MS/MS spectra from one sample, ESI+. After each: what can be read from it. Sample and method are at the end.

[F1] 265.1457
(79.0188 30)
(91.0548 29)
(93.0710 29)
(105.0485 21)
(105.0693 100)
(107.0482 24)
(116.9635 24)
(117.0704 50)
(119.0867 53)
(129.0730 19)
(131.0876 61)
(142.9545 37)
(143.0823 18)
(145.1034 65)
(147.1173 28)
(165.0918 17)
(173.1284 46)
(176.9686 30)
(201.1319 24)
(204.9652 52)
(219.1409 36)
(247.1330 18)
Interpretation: Ion formula C15H21O4+; adduct and structure open. Likely class: Prenol lipids. Estimated probability 0.97. tR 156 s.

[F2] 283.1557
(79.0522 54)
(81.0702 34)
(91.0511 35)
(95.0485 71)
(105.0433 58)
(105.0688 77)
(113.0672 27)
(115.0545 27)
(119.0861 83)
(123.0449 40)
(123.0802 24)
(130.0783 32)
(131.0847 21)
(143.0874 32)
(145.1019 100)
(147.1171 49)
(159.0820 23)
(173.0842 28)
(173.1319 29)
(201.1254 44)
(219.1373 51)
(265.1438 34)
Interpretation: Ion formula C15H23O5+; adduct and structure open. Estimated probability 1.00. tR 156 s.
Chance of each structure for C15H22O5 [M+H]+: artemisinin, CC1CCC2C(C)C(=O)OC3OC4(C)CCC1C32OO4, p=0.12 | not listed, p=0.88

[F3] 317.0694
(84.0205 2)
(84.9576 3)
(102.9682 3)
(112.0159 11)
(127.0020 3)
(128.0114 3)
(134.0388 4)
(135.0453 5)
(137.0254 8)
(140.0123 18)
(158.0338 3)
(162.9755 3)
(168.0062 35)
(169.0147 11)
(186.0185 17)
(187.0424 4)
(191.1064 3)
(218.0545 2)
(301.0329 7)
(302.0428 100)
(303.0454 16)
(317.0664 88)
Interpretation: Ion formula C16H13O7+; adduct and structure open. Likely class: Flavonoids. Estimated probability 1.00. tR 164 s.

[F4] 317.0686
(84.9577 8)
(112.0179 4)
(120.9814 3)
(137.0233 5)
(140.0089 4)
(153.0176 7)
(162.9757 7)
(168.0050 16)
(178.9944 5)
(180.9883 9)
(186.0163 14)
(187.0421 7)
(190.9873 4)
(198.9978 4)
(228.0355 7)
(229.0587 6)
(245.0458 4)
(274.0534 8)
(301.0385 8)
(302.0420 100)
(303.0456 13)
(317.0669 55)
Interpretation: Ion formula C16H13O7+; adduct and structure open. Estimated probability 0.99. tR 166 s.

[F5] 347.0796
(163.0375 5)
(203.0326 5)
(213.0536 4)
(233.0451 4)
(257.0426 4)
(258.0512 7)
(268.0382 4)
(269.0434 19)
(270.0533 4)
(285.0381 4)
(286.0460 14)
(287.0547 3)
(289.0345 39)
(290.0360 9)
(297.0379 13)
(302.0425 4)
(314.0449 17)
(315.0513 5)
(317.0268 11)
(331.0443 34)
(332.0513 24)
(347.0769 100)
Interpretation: Axillarin, COc1c(O)cc2oc(-c3ccc(O)c(O)c3)c(OC)c(=O)c2c1O or a close isomer (C17H14O8, [M+H]+). Estimated probability 0.97. tR 167 s.
Chance of each structure for C17H14O8 [M+H]+: Axillarin, COc1c(O)cc2oc(-c3ccc(O)c(O)c3)c(OC)c(=O)c2c1O, p=0.27 | not listed, p=0.73

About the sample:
MS platform: Maxis II HD Bruker q-TOF
Run type: standard
Data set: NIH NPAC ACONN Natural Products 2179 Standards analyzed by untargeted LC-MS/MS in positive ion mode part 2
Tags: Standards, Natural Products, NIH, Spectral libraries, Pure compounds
